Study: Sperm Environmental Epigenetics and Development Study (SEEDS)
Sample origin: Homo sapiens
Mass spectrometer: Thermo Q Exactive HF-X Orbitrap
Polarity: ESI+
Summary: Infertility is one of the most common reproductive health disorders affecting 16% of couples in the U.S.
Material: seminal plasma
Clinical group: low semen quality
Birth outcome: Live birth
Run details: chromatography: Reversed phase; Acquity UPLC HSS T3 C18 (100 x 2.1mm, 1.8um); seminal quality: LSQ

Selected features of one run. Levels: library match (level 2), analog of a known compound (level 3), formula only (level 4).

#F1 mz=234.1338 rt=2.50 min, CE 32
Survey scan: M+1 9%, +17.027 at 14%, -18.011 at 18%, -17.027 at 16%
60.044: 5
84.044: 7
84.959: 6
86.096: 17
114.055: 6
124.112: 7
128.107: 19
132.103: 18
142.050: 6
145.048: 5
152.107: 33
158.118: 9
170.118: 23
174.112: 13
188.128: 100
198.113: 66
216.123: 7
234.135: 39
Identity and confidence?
Ion C10H20NO5+, likely [M+H]+ of C10H19NO5; structure open.
Candidates for C10H19NO5 [M+H]+, with the chance of each: O=C(O)CCC(NCCCCCO)C(=O)O (in silico) (10%); CC(C)CC(NC(C(=O)O)C(C)O)C(=O)O (6%); other (84%)
Peak assignments: 60.044 = C2H6NO+ (loss of C8H14O4); 84.044 = C4H6NO+ (loss of C6H14O4); 86.096 = C5H12N+ (loss of C5H8O5); 114.055 = C5H8NO2+ (loss of C5H12O3); 124.112 = C8H14N+ (loss of C2H6O5); 128.107 = C7H14NO+ (loss of C3H6O4); 132.103 = C6H14NO2+ (loss of C4H6O3); 152.107 = C9H14NO+ (loss of CH6O4); 158.118 = C8H16NO2+ (loss of C2H4O3); 170.118 = C9H16NO2+ (loss of CH2O2 + H2O); 174.112 = C8H16NO3+ (loss of C2H4O2); 188.128 = C9H18NO3+ (loss of CH2O2); 198.113 = C10H16NO3+ (loss of 2 H2O); 216.123 = C10H18NO4+ (loss of H2O); 234.135 = precursor

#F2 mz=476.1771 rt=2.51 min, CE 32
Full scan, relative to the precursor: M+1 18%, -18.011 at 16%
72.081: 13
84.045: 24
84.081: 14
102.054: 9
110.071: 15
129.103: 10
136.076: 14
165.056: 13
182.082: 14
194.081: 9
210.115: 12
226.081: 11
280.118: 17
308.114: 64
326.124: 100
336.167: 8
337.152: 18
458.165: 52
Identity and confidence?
Ion C20H30NO12+, likely [M+H]+ of C20H29NO12; structure open. Class: Carboxylic acids and derivatives.
Peak assignments: 72.081 = C4H10N+; 84.045 = C4H6NO+; 84.081 = C5H10N+; 102.054 = C4H8NO2+; 136.076 = C8H10NO+; 165.056 = C9H9O3+; 194.081 = C10H12NO3+; 280.118 = C14H18NO5+ (loss of C6H12O7); 308.114 = C15H18NO6+ (loss of C5H12O6); 326.124 = C15H20NO7+ (loss of C5H10O5); 336.167 = C14H26NO8+ (loss of C6H4O4); 337.152 = C17H23NO6+•; 458.165 = C20H28NO11+ (loss of H2O)

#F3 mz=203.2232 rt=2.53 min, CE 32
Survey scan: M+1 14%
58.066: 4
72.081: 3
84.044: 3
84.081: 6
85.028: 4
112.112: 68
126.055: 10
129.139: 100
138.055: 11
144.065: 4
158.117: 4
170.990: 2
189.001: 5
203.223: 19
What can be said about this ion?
C10H26N4, seen as [M+H]+. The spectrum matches Spermine, C(CCCNCCCN)NCCCN (MSI level 2).
Peak assignments: 58.066 = C3H8N+ (loss of C7H19N3); 72.081 = C4H10N+ (loss of C6H17N3); 84.081 = C5H10N+ (loss of C5H17N3); 129.139 = C7H17N2+ (loss of C3H10N2); 203.223 = precursor

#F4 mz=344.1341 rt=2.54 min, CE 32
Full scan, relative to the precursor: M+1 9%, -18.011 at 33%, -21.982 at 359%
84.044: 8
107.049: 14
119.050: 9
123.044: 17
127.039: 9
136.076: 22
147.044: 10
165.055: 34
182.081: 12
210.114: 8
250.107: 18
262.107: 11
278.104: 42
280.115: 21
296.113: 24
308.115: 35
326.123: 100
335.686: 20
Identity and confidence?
Ion C15H22NO8+, likely [M+H]+ of C15H21NO8; structure open. Class: Carboxylic acids and derivatives.
Candidates for C15H21NO8 [M+H]+, with the chance of each: N-(1-deoxy-fructopyranos-1-yl)-tyrosine betaine, O=C(O)C(Cc1ccc(O)cc1)NCC1(O)OCC(O)C(O)C1O (8%); O=CC(NC(Cc1ccc(O)cc1)C(=O)O)C(O)C(O)C(O)CO (in silico) (5%); O=C(O)C(Cc1ccc(O)cc1)NCC(=O)C(O)C(O)C(O)CO (3%); other (84%)
Peak assignments: 84.044 = C4H6NO+; 107.049 = C7H7O+; 119.050 = C8H7O+; 123.044 = C7H7O2+; 127.039 = C6H7O3+; 136.076 = C8H10NO+; 147.044 = C9H7O2+ (loss of C6H15NO6); 165.055 = C9H9O3+ (loss of C6H13NO5); 182.081 = C9H12NO3+ (loss of C6H10O5); 210.114 = C11H16NO3+ (loss of C4H6O5); 250.107 = C13H16NO4+ (loss of C2H6O4); 262.107 = C14H16NO4+ (loss of CH6O4); 278.104 = C14H16NO5+ (loss of CH6O3); 296.113 = C14H18NO6+ (loss of CH4O2); 326.123 = C15H20NO7+ (loss of H2O)

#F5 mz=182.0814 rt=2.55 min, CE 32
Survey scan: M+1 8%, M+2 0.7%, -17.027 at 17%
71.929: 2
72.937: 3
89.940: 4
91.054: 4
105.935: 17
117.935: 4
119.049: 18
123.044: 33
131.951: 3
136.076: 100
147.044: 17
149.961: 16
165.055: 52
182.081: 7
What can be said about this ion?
Tyrosine, C9H11NO3, [M+H]+, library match (level 2). SMILES NC(Cc1ccc(O)cc1)C(=O)O.
Peak assignments: 91.054 = C7H7+ (loss of C2H5NO3); 119.049 = C8H7O+ (loss of CH5NO2); 123.044 = C7H7O2+ (loss of C2H5NO); 136.076 = C8H10NO+ (loss of CH2O2); 147.044 = C9H7O2+ (loss of H2O + NH3); 165.055 = C9H9O3+ (loss of NH3); 182.081 = precursor

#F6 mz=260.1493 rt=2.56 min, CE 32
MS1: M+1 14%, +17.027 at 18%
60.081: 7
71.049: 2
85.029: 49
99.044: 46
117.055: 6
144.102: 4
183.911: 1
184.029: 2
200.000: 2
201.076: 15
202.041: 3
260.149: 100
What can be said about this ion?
Level 3: CAR 5:1;O | C12H21NO5 | [M+H]+. Only the carbons, unsaturation and extra oxygens of the chain are known.
Peak assignments: 60.081 = C3H10N+; 71.049 = C4H7O+ (loss of C8H15NO4); 85.029 = C4H5O2+ (loss of C8H17NO3); 99.044 = C5H7O2+ (loss of C7H15NO3); 117.055 = C5H9O3+ (loss of C7H13NO2); 144.102 = C7H14NO2+ (loss of C5H8O3); 201.076 = C9H13O5+ (loss of C3H9N); 260.149 = precursor

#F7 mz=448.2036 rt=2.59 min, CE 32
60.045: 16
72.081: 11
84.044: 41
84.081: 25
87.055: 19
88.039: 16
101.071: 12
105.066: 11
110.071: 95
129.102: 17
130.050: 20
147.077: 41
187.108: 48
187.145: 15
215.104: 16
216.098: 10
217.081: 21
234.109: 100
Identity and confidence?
Ion C17H30N5O9+, likely [M+H]+ of C17H29N5O9; structure open. Class: Polypeptides.
Candidates for C17H29N5O9 [M+H]+, with the chance of each: CC(C)C(NC(=O)C(N)CC(=O)O)C(=O)NC(CO)C(=O)NC(CCC(N)=O)C(=O)O (in silico) (15%); other (85%)
Peak assignments: 60.045 = C2H6NO+; 72.081 = C4H10N+; 84.044 = C4H6NO+; 84.081 = C5H10N+; 87.055 = C3H7N2O+; 88.039 = C3H6NO2+; 101.071 = C4H9N2O+; 105.066 = C3H9N2O2+; 110.071 = C5H8N3+; 129.102 = C6H13N2O+; 130.050 = C5H8NO3+; 147.077 = C5H11N2O3+; 187.108 = C8H15N2O3+; 187.145 = C9H19N2O2+; 215.104 = C9H15N2O4+; 216.098 = C8H14N3O4+; 234.109 = C8H16N3O5+

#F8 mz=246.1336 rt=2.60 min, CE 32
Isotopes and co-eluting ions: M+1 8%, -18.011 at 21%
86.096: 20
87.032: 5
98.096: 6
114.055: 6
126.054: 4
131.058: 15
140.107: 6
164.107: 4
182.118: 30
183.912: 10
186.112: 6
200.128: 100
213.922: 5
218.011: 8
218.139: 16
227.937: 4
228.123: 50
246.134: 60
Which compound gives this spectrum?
Composition C11H20NO5+; not identified further.
Peak assignments: 86.096 = C5H12N+ (loss of C6H8O5); 98.096 = C6H12N+ (loss of C5H8O5); 114.055 = C5H8NO2+ (loss of C6H12O3); 126.054 = C6H8NO2+ (loss of C5H12O3); 140.107 = C8H14NO+ (loss of C3H6O4); 164.107 = C10H14NO+ (loss of CH6O4); 182.118 = C10H16NO2+ (loss of CH2O2 + H2O); 186.112 = C9H16NO3+ (loss of C2H4O2); 200.128 = C10H18NO3+ (loss of CH2O2); 218.139 = C10H20NO4+ (loss of CO); 228.123 = C11H18NO4+ (loss of H2O); 246.134 = precursor

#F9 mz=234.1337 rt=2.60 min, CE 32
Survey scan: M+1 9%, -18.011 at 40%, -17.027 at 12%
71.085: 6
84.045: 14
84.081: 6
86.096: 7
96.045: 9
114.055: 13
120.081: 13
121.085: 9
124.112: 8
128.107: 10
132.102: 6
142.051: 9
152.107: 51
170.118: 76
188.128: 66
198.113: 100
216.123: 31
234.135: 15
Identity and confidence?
Ion C10H20NO5+, likely [M+H]+ of C10H19NO5; structure open.
Candidates for C10H19NO5 [M+H]+, with the chance of each: O=C(O)CCC(NCCCCCO)C(=O)O (in silico) (10%); CC(C)CC(NC(C(=O)O)C(C)O)C(=O)O (6%); other (84%)
Peak assignments: 71.085 = C5H11+ (loss of C5H9NO5); 84.045 = C4H6NO+ (loss of C6H14O4); 84.081 = C5H10N+ (loss of C5H10O5); 86.096 = C5H12N+ (loss of C5H8O5); 96.045 = C5H6NO+ (loss of C5H14O4); 114.055 = C5H8NO2+ (loss of C5H12O3); 120.081 = C8H10N+ (loss of C2H10O5); 124.112 = C8H14N+ (loss of C2H6O5); 128.107 = C7H14NO+ (loss of C3H6O4); 132.102 = C6H14NO2+ (loss of C4H6O3); 152.107 = C9H14NO+ (loss of CH6O4); 170.118 = C9H16NO2+ (loss of CH2O2 + H2O); 188.128 = C9H18NO3+ (loss of CH2O2); 198.113 = C10H16NO3+ (loss of 2 H2O); 216.123 = C10H18NO4+ (loss of H2O); 234.135 = precursor

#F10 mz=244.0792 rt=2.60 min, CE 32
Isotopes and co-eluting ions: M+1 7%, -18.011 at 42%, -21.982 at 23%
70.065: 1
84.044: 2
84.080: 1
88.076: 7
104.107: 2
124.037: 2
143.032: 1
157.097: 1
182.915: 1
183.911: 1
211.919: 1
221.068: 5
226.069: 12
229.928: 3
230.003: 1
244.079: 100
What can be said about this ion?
Ion C8H15NNaO6+, likely [M+Na]+ of C8H15NO6; structure open. Class: Organooxygen compounds.
Candidates for C8H15NO6 [M+Na]+, with the chance of each: N-acetylglucosamine, CC(=O)NC1C(O)OC(CO)C(O)C1O (10%); other (90%)
Peak assignments: 70.065 = C4H8N+ (loss of C4H7NaO6); 84.044 = C4H6NO+ (loss of C4H9NaO5); 84.080 = C5H10N+ (loss of C3H5NaO6); 88.076 = C4H10NO+ (loss of C4H5NaO5); 104.107 = C5H14NO+ (loss of C3HNaO5); 124.037 = C4H7NNaO2+ (loss of C4H8O4); 143.032 = C4H8NaO4+ (loss of C4H7NO2); 226.069 = C8H13NNaO5+ (loss of H2O); 244.079 = precursor

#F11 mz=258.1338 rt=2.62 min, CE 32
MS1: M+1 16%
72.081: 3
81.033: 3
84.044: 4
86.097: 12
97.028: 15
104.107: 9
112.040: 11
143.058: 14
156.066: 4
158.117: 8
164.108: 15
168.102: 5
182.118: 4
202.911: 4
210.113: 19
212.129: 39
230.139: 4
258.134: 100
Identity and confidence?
Composition C12H20NO5+; not identified further.
Peak assignments: 72.081 = C4H10N+ (loss of C8H10O5); 81.033 = C5H5O+ (loss of C7H15NO4); 84.044 = C4H6NO+ (loss of C8H14O4); 86.097 = C5H12N+ (loss of C7H8O5); 97.028 = C5H5O2+ (loss of C7H15NO3); 104.107 = C5H14NO+ (loss of C7H6O4); 112.040 = C5H6NO2+ (loss of C7H14O3); 156.066 = C7H10NO3+ (loss of C5H10O2); 158.117 = C8H16NO2+ (loss of C4H4O3); 164.108 = C10H14NO+ (loss of C2H6O4); 168.102 = C9H14NO2+ (loss of C3H6O3); 182.118 = C10H16NO2+ (loss of C2H4O3); 210.113 = C11H16NO3+ (loss of CH4O2); 212.129 = C11H18NO3+ (loss of CH2O2); 230.139 = C11H20NO4+ (loss of CO); 258.134 = precursor

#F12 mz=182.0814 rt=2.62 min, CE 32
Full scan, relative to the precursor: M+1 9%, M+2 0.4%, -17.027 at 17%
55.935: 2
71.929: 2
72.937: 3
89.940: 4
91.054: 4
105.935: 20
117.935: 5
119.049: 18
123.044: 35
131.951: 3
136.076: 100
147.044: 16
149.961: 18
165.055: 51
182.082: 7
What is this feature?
Putatively Tyrosine (C9H11NO3, [M+H]+): NC(Cc1ccc(O)cc1)C(=O)O.
Peak assignments: 91.054 = C7H7+ (loss of C2H5NO3); 119.049 = C8H7O+ (loss of CH5NO2); 123.044 = C7H7O2+ (loss of C2H5NO); 136.076 = C8H10NO+ (loss of CH2O2); 147.044 = C9H7O2+ (loss of H2O + NH3); 165.055 = C9H9O3+ (loss of NH3); 182.082 = precursor

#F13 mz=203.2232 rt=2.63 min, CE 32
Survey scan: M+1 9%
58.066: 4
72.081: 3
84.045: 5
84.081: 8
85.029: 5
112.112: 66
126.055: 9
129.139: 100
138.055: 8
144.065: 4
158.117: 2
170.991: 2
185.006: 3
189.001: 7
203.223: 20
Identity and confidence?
Level 2: Spermine | C10H26N4 | [M+H]+ | NCCCNCCCCNCCCN.
Peak assignments: 58.066 = C3H8N+ (loss of C7H19N3); 72.081 = C4H10N+ (loss of C6H17N3); 84.081 = C5H10N+ (loss of C5H17N3); 129.139 = C7H17N2+ (loss of C3H10N2); 203.223 = precursor

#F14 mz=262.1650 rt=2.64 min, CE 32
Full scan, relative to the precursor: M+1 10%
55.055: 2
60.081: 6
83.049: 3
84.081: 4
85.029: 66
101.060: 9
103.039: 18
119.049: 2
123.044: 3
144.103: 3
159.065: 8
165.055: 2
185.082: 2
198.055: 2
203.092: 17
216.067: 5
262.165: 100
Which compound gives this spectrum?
CAR 5:0;O, C12H23NO5, [M+H]+; acylcarnitine by its class-specific fragments. The places of the oxygens and of any double bond are not determined.
Peak assignments: 60.081 = C3H10N+; 83.049 = C5H7O+ (loss of C7H17NO4); 84.081 = C5H10N+ (loss of C7H14O5); 85.029 = C4H5O2+ (loss of C8H19NO3); 101.060 = C5H9O2+ (loss of C7H15NO3); 103.039 = C4H7O3+ (loss of C8H17NO2); 123.044 = C7H7O2+ (loss of C5H17NO3); 144.103 = C7H14NO2+ (loss of C5H10O3); 159.065 = C7H11O4+ (loss of C5H13NO); 203.092 = C9H15O5+ (loss of C3H9N); 262.165 = precursor

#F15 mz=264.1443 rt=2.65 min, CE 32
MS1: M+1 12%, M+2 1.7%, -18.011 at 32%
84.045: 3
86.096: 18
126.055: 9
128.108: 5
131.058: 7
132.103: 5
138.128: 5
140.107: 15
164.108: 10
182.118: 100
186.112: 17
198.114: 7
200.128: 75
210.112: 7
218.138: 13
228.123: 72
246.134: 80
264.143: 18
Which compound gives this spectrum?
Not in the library, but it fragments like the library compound (CC(C)CC(NC(C=O)C(O)C(O)C(O)CO)C(=O)O) offset by -30.0106 = -CH2O. So [M+H]+ of C11H21NO6. The link is tentative.
Peak assignments: 84.045 = C4H6NO+ (loss of C7H16O5); 86.096 = C5H12N+ (loss of C6H10O6); 126.055 = C6H8NO2+ (loss of C5H14O4); 128.108 = C7H14NO+ (loss of C4H8O5); 132.103 = C6H14NO2+ (loss of C5H8O4); 140.107 = C8H14NO+ (loss of C3H8O5); 164.108 = C10H14NO+ (loss of CH8O5); 182.118 = C10H16NO2+ (loss of CH6O4); 186.112 = C9H16NO3+ (loss of C2H6O3); 200.128 = C10H18NO3+ (loss of CH2O2 + H2O); 210.112 = C11H16NO3+ (loss of 3 H2O); 218.138 = C10H20NO4+ (loss of CH2O2); 228.123 = C11H18NO4+ (loss of 2 H2O); 246.134 = C11H20NO5+ (loss of H2O); 264.143 = precursor

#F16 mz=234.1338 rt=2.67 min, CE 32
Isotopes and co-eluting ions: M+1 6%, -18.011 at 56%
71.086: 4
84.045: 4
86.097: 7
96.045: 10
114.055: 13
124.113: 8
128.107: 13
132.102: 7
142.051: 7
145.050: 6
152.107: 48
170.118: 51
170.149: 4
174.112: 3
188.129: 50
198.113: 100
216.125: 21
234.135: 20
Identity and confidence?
Ion C10H20NO5+, likely [M+H]+ of C10H19NO5; structure open.
Candidates for C10H19NO5 [M+H]+, with the chance of each: O=C(O)CCC(NCCCCCO)C(=O)O (in silico) (10%); CC(C)CC(NC(C(=O)O)C(C)O)C(=O)O (6%); other (84%)
Peak assignments: 71.086 = C5H11+ (loss of C5H9NO5); 84.045 = C4H6NO+ (loss of C6H14O4); 86.097 = C5H12N+ (loss of C5H8O5); 96.045 = C5H6NO+ (loss of C5H14O4); 114.055 = C5H8NO2+ (loss of C5H12O3); 124.113 = C8H14N+ (loss of C2H6O5); 128.107 = C7H14NO+ (loss of C3H6O4); 132.102 = C6H14NO2+ (loss of C4H6O3); 145.050 = C6H9O4+ (loss of C4H11NO); 152.107 = C9H14NO+ (loss of CH6O4); 170.118 = C9H16NO2+ (loss of CH2O2 + H2O); 188.129 = C9H18NO3+ (loss of CH2O2); 198.113 = C10H16NO3+ (loss of 2 H2O); 234.135 = precursor

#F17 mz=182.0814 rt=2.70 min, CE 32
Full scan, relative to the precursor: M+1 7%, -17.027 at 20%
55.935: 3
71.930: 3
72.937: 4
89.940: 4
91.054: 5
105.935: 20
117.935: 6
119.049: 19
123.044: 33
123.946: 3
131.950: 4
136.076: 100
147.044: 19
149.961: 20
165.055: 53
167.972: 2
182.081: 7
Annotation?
Putatively Tyrosine (C9H11NO3, [M+H]+): NC(Cc1ccc(O)cc1)C(=O)O.
Peak assignments: 91.054 = C7H7+ (loss of C2H5NO3); 119.049 = C8H7O+ (loss of CH5NO2); 123.044 = C7H7O2+ (loss of C2H5NO); 136.076 = C8H10NO+ (loss of CH2O2); 147.044 = C9H7O2+ (loss of H2O + NH3); 165.055 = C9H9O3+ (loss of NH3); 182.081 = precursor

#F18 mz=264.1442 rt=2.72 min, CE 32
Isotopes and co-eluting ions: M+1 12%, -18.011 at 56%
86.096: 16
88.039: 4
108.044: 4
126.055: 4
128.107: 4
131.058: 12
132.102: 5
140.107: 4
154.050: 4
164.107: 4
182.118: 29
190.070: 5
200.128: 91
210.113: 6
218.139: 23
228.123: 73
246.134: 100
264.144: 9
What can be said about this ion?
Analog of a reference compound (CC(C)CC(NC(C=O)C(O)C(O)C(O)CO)C(=O)O); mass difference -30.0106, -CH2O. Formula C11H21NO6, [M+H]+. Treat the relationship as a lead only.
Peak assignments: 86.096 = C5H12N+ (loss of C6H10O6); 88.039 = C3H6NO2+ (loss of C8H16O4); 126.055 = C6H8NO2+ (loss of C5H14O4); 128.107 = C7H14NO+ (loss of C4H8O5); 132.102 = C6H14NO2+ (loss of C5H8O4); 140.107 = C8H14NO+ (loss of C3H8O5); 164.107 = C10H14NO+ (loss of CH8O5); 182.118 = C10H16NO2+ (loss of CH6O4); 190.070 = C7H12NO5+ (loss of C4H10O); 200.128 = C10H18NO3+ (loss of CH2O2 + H2O); 210.113 = C11H16NO3+ (loss of 3 H2O); 218.139 = C10H20NO4+ (loss of CH2O2); 228.123 = C11H18NO4+ (loss of 2 H2O); 246.134 = C11H20NO5+ (loss of H2O); 264.144 = precursor

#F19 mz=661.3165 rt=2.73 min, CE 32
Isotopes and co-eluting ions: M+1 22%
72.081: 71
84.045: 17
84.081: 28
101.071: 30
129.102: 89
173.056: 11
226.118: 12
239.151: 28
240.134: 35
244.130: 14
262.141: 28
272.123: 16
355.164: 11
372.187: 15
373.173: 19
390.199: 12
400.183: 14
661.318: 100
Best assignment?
Ion C26H45N8O12+, likely [M+H]+ of C26H44N8O12; structure open.
Candidates for C26H44N8O12 [M+H]+, with the chance of each: CC(C)C(NC(=O)CNC(=O)C(N)CC(=O)O)C(=O)NC(CCC(N)=O)C(=O)NC(CCCCN)C(=O)NC(CC(=O)O)C(=O)O (in silico) (11%); other (89%)
Peak assignments: 72.081 = C4H10N+; 84.045 = C4H6NO+; 84.081 = C5H10N+; 101.071 = C4H9N2O+; 129.102 = C6H13N2O+; 173.056 = C6H9N2O4+; 226.118 = C10H16N3O3+; 239.151 = C11H19N4O2+; 240.134 = C11H18N3O3+; 272.123 = C9H16N6O4+•; 355.164 = C16H19N8O2+; 373.173 = C15H25N4O7+; 390.199 = C15H28N5O7+; 661.318 = precursor

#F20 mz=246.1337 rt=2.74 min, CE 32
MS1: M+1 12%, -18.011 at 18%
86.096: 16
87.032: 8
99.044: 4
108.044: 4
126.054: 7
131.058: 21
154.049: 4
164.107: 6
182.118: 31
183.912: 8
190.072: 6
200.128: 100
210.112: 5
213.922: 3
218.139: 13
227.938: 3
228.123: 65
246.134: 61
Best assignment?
Composition C11H20NO5+; not identified further. Class: Carboxylic acids and derivatives.
Peak assignments: 86.096 = C5H12N+ (loss of C6H8O5); 164.107 = C10H14NO+ (loss of CH6O4); 182.118 = C10H16NO2+ (loss of CH2O2 + H2O); 190.072 = C7H12NO5+ (loss of C4H8); 200.128 = C10H18NO3+ (loss of CH2O2); 210.112 = C11H16NO3+ (loss of 2 H2O); 218.139 = C10H20NO4+ (loss of CO); 228.123 = C11H18NO4+ (loss of H2O); 246.134 = precursor

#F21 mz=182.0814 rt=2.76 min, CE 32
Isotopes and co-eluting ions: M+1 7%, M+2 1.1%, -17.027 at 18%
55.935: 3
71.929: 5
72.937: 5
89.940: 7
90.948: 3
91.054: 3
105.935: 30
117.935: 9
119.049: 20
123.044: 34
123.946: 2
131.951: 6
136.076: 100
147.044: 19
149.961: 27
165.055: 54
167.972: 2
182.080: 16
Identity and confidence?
Composition C9H12NO3+; not identified further. Possibly formed in the source.
Peak assignments: 119.049 = C8H7O+ (loss of CH5NO2); 123.044 = C7H7O2+ (loss of C2H5NO); 136.076 = C8H10NO+ (loss of CH2O2); 147.044 = C9H7O2+ (loss of H2O + NH3); 165.055 = C9H9O3+ (loss of NH3); 182.080 = precursor

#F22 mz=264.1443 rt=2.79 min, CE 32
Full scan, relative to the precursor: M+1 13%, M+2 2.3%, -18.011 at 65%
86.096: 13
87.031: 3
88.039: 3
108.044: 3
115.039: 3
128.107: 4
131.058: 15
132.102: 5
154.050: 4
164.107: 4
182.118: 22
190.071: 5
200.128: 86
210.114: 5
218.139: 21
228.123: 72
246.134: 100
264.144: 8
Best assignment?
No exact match. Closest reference: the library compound, CC(C)CC(NC(C=O)C(O)C(O)C(O)CO)C(=O)O ([M+H]+ 294.1547), shifted by -30.0106 (-CH2O). That gives C11H21NO6 ([M+H]+). Treat the relationship as a lead only.
Peak assignments: 86.096 = C5H12N+ (loss of C6H10O6); 88.039 = C3H6NO2+ (loss of C8H16O4); 128.107 = C7H14NO+ (loss of C4H8O5); 132.102 = C6H14NO2+ (loss of C5H8O4); 164.107 = C10H14NO+ (loss of CH8O5); 182.118 = C10H16NO2+ (loss of CH6O4); 190.071 = C7H12NO5+ (loss of C4H10O); 200.128 = C10H18NO3+ (loss of CH2O2 + H2O); 218.139 = C10H20NO4+ (loss of CH2O2); 228.123 = C11H18NO4+ (loss of 2 H2O); 246.134 = C11H20NO5+ (loss of H2O); 264.144 = precursor

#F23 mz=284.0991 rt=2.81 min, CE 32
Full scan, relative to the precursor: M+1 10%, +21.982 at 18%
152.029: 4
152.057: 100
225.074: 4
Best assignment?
Composition C10H14N5O5+; not identified further.
Candidates for C10H13N5O5 [M+H]+, with the chance of each: Guanosine, Nc1nc2c(ncn2C2OC(CO)C(O)C2O)c(=O)[nH]1 (36%); Crotonoside, Nc1nc(O)nc2c1ncn2C1OC(CO)C(O)C1O (4%); other (60%)
Peak assignments: 152.057 = C5H6N5O+ (loss of C5H8O4)

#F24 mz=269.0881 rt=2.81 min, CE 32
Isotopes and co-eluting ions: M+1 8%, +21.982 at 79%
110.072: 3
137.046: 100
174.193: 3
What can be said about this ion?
Composition C10H13N4O5+; not identified further.
Candidates for C10H12N4O5 [M+H]+, with the chance of each: Inosine, O=c1nc[nH]c2c1ncn2C1OC(CO)C(O)C1O (16%); Allopurinol riboside, OCC1OC(n2ncc3c(O)ncnc32)C(O)C1O (7%); other (77%)
Peak assignments: 137.046 = C5H5N4O+ (loss of C5H8O4)

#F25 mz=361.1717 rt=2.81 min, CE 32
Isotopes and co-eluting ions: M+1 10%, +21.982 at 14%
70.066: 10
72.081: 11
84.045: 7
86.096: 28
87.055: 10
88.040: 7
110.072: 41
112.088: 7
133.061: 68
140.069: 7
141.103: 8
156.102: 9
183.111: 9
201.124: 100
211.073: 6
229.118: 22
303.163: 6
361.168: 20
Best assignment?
Ion C14H25N4O7+, likely [M+H]+ of C14H24N4O7; structure open.
Peak assignments: 70.066 = C4H8N+; 72.081 = C4H10N+; 84.045 = C4H6NO+; 86.096 = C5H12N+; 87.055 = C3H7N2O+; 88.040 = C3H6NO2+; 110.072 = C5H8N3+; 112.088 = C5H10N3+; 133.061 = C4H9N2O3+; 141.103 = C7H13N2O+; 156.102 = C8H14NO2+; 201.124 = C9H17N2O3+ (loss of C5H8N2O4); 229.118 = C10H17N2O4+ (loss of C4H8N2O3)

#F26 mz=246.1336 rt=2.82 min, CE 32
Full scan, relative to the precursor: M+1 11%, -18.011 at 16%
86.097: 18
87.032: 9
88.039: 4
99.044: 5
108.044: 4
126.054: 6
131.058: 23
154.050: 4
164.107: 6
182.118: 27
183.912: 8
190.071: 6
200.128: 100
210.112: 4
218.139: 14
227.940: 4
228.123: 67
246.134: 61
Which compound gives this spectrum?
Composition C11H20NO5+; not identified further.
Peak assignments: 86.097 = C5H12N+ (loss of C6H8O5); 99.044 = C5H7O2+ (loss of C6H13NO3); 164.107 = C10H14NO+ (loss of CH6O4); 182.118 = C10H16NO2+ (loss of CH2O2 + H2O); 190.071 = C7H12NO5+ (loss of C4H8); 200.128 = C10H18NO3+ (loss of CH2O2); 210.112 = C11H16NO3+ (loss of 2 H2O); 218.139 = C10H20NO4+ (loss of CO); 228.123 = C11H18NO4+ (loss of H2O); 246.134 = precursor

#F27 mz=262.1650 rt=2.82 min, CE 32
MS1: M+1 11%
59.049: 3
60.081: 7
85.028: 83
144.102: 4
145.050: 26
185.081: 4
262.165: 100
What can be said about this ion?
acylcarnitine; CAR 5:0;O; C12H23NO5; [M+H]+.
Peak assignments: 59.049 = C3H7O+; 60.081 = C3H10N+; 85.028 = C4H5O2+ (loss of C8H19NO3); 144.102 = C7H14NO2+ (loss of C5H10O3); 145.050 = C6H9O4+ (loss of C6H15NO); 185.081 = C9H13O4+ (loss of C3H11NO); 262.165 = precursor

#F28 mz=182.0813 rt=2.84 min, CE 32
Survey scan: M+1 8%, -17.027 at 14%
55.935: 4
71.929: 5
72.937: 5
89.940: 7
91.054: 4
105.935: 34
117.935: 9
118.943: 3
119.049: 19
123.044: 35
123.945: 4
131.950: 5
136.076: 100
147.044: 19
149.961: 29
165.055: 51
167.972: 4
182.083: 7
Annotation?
Best structure, with high confidence: Tyrosine, NC(Cc1ccc(O)cc1)C(=O)O (C9H11NO3, [M+H]+).
Candidates for C9H11NO3 [M+H]+, with the chance of each: Tyrosine, NC(Cc1ccc(O)cc1)C(=O)O (100%); other (0%)
Peak assignments: 91.054 = C7H7+ benzyl/tropylium; 119.049 = C8H7O+ (loss of CH5NO2); 123.044 = C7H7O2+ (loss of C2H5NO); 136.076 = C8H10NO+ tyrosine immonium; 147.044 = C9H7O2+ (loss of H2O + NH3); 165.055 = C9H9O3+ (loss of NH3); 182.083 = precursor

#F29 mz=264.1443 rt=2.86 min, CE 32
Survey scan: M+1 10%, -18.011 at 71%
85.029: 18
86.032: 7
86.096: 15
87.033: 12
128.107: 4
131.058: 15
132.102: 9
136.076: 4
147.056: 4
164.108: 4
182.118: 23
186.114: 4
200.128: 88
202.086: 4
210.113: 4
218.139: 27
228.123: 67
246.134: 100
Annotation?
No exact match. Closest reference: a known compound, CC(C)CC(NC(C=O)C(O)C(O)C(O)CO)C(=O)O ([M+H]+ 294.1547), shifted by -30.0106 (-CH2O). So [M+H]+ of C11H21NO6. The formula is firmer than the structure.
Peak assignments: 85.029 = C4H5O2+ (loss of C7H17NO4); 86.096 = C5H12N+ (loss of C6H10O6); 128.107 = C7H14NO+ (loss of C4H8O5); 132.102 = C6H14NO2+ (loss of C5H8O4); 182.118 = C10H16NO2+ (loss of CH6O4); 200.128 = C10H18NO3+ (loss of CH2O2 + H2O); 210.113 = C11H16NO3+ (loss of 3 H2O); 218.139 = C10H20NO4+ (loss of CH2O2); 228.123 = C11H18NO4+ (loss of 2 H2O); 246.134 = C11H20NO5+ (loss of H2O)
